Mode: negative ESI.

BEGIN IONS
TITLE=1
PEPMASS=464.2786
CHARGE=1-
267.233 100 C17H31O2-
464.277 11 C22H43NO7P- precursor
78.958 4
END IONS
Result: [M-H]- of LPE 17:1, C22H44NO7P. Eluted at 1.1 min. Energy setting: 40.

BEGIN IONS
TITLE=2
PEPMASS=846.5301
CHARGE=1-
327.233 100 C22H31O2-
786.513 96
251.202 75 C16H27O2-
78.958 39
760.415 19
476.276 18
454.717 18
END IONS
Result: Ion C47H77NO10P-, likely [M+HCOO]- of C46H76NO8P; structure open. Eluted at 4.3 min. Energy setting: 40.

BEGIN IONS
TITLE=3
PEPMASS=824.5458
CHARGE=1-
303.233 100 C20H31O2-
764.526 86
253.217 72 C16H29O2-
78.957 23
478.297 13
168.042 8
272.964 8
339.723 7
259.244 7
END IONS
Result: Head-group and chain ions give phosphatidylcholine: PC 16:1_20:4, C44H78NO8P, [M+HCOO]-. Chain lengths come from the fragments; sn-positions and double-bond positions are open. Eluted at 5.5 min. Energy setting: 40.

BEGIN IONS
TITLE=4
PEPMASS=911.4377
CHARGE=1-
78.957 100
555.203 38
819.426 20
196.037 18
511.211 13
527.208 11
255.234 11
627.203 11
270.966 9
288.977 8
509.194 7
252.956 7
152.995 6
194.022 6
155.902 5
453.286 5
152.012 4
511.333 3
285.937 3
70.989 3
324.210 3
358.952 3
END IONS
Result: Not annotated. Eluted at 6.9 min. Energy setting: 40.

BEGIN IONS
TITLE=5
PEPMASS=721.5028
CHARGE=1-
255.233 100 C16H31O2-
721.505 43 C38H74O10P- precursor
78.957 13
152.995 13 C3H6O5P-
544.000 4
502.799 3
60.065 3
END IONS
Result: phosphatidylglycerol (or its isomer BMP); PG 16:0_16:0; C38H75O10P; [M-H]-. Eluted at 7.3 min. Energy setting: 40.

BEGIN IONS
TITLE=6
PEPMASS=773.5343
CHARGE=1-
307.264 100 C20H35O2-
773.536 73 C42H78O10P- precursor
255.233 44 C16H31O2-
78.957 17
152.995 14 C3H6O5P-
281.248 4
171.004 3
483.271 2
391.227 2
96.968 2
END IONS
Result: [M-H]- of PG 16:0_20:2, C42H79O10P (rule-based lipid annotation). Double-bond positions are not determined. Eluted at 7.8 min. Energy setting: 40.

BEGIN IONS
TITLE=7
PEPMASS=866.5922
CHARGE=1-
329.249 100
806.575 88
269.248 67 C17H33O2-
78.957 29
303.233 13 C20H31O2-
END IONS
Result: Best ion formula, uncertain: C48H85NO10P-. Eluted at 8.3 min. Energy setting: 40.

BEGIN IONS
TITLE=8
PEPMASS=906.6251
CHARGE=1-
846.601 100 C49H85NO8P- (C2H4O2 lost)
283.263 92 C18H35O2-
355.266 88
78.957 27
508.342 14 C32H46NO4-
168.042 14 C4H11NO4P-
358.770 12
282.114 10 C17H16NO3-
END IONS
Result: Ion C51H89NO10P-, likely [M+HCOO]- of C50H88NO8P; structure open. Class: Glycerophospholipids. Eluted at 10.5 min. Energy setting: 40.

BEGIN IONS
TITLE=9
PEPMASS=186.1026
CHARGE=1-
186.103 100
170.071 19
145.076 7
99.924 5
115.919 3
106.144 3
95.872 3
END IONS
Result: Unassigned. Eluted at 10.7 min. Energy setting: 40.

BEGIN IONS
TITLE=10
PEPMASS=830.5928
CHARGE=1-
279.233 100 C18H31O2-
770.570 56 C43H81NO8P- (C2H4O2 lost)
283.264 28 C18H35O2-
78.957 15
281.249 10
115.919 10
576.597 8
647.959 8
745.430 7
391.814 7
314.163 7
125.972 7
90.985 7
93.996 6
106.870 6
END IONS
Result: PC 36:2, C44H84NO8P, [M+HCOO]-; phosphatidylcholine by its class-specific fragments. Only the total of carbons and double bonds is known. Eluted at 11.0 min. Energy setting: 40.

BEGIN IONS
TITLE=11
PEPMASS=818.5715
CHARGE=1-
329.249 100 C22H33O2-
309.279 58 C20H37O2-
78.957 33
818.572 25 C47H81NO8P- precursor
303.232 23 C20H31O2-
750.562 20
285.259 15 C21H33-
758.581 14
706.878 12
331.929 11
238.220 10
END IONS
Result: Ion C47H81NO8P-, likely [M-H]- of C47H82NO8P; structure open. Class: Glycerophospholipids. Eluted at 11.5 min. Energy setting: 40.

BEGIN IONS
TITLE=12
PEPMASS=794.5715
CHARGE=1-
331.265 100 C22H35O2-
303.233 74 C20H31O2-
283.264 53 C18H35O2-
794.575 43 C45H81NO8P- precursor
311.296 32 C20H39O2-
78.957 27
140.010 12
196.037 11 C5H11NO5P-
508.343 10
480.309 9 C23H47NO7P-
785.353 6
214.948 6
334.702 6
266.826 5
59.012 5
END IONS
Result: [M-H]- of PE 40:4, C45H82NO8P (rule-based lipid annotation). Sum composition; the individual chains are not resolved. Eluted at 13.2 min. Energy setting: 40.

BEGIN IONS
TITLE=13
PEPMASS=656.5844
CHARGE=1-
610.579 100 C38H76NO4- (CH2O2 lost)
311.296 21 C20H39O2-
354.340 12
336.326 9 C22H42NO-
352.324 9
324.327 5 C21H42NO-
208.135 4 C12H18NO2-
75.031 4
END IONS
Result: The ion is C39H78NO6-. Eluted at 13.3 min. Energy setting: 40.

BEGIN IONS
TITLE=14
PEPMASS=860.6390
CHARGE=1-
309.280 100 C20H37O2-
800.624 79
78.957 60
283.265 36 C18H35O2-
255.233 16 C16H31O2-
168.042 16 C4H11NO4P-
337.313 14
799.669 6
80.962 6
281.249 4
508.340 4
798.660 2
169.045 2
END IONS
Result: Ion C47H91NO10P-, likely [M+HCOO]- of C46H90NO8P; structure open. Class: Glycerophospholipids. Eluted at 13.5 min. Energy setting: 40.

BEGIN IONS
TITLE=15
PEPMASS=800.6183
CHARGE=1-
281.248 100 C18H33O2-
78.957 48
339.327 40 C22H43O2-
800.617 31 C45H87NO8P- precursor
337.314 5
309.282 5
656.149 5
168.042 4
140.011 4 C2H7NO4P-
496.062 4
196.038 4 C5H11NO5P-
445.080 4
149.944 4
411.489 4
95.896 3
END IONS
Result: Head-group and chain ions give phosphatidylethanolamine: PE 18:1_22:0, C45H88NO8P, [M-H]-. Eluted at 14.3 min. Energy setting: 40.

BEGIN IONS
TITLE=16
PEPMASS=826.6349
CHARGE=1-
279.233 100 C18H31O2-
367.359 35
826.633 30 C47H89NO8P- precursor
78.958 11
115.920 4
724.075 4
564.406 4
196.038 4
596.296 4
573.027 4
207.903 3
597.595 3
319.989 3
292.927 3
170.883 3
END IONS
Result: Level 3: PE 18:2_24:0 | C47H90NO8P | [M-H]-. Chain lengths come from the fragments; sn-positions and double-bond positions are open. Eluted at 14.4 min. Energy setting: 40.

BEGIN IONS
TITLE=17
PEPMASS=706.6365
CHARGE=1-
660.630 100 C43H82NO3- (CH2O2 lost)
115.920 20
404.386 19
560.436 19
104.034 17
END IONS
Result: The ion is C44H84NO5-. Eluted at 14.5 min. Energy setting: 40.

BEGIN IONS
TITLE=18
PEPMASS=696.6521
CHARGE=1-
650.646 100 C42H84NO3- (CH2O2 lost)
392.392 22
563.593 14
670.776 12
411.311 11
228.101 11
163.076 11 C10H11O2-
50.026 11
151.871 10
189.983 10
87.927 10
END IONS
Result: The ion is C43H86NO5-. Class: Sphingolipids. Eluted at 15.0 min. Energy setting: 40.

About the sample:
Sample origin: Mus musculus
Mass spectrometer: Thermo Q Exactive Plus Orbitrap
Study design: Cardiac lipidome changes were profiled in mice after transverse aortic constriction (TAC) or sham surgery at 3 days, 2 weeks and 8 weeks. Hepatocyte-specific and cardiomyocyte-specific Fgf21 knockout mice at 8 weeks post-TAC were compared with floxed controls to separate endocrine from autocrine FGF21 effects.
Preparation in this study: Heart tissue two-phase lipid extraction, dried and resuspended in acetonitrile/isopropanol/water. CSH C18 UHPLC, Q Exactive Plus, positive and negative ESI, full MS plus data-dependent MS/MS.
Material: heart
Time: 3 days post-surgery
Treatment: transverse aortic constriction
Genotype: Fgf21 floxed control (wild type)
Method: negative ion mode, reversed phase C18
Title: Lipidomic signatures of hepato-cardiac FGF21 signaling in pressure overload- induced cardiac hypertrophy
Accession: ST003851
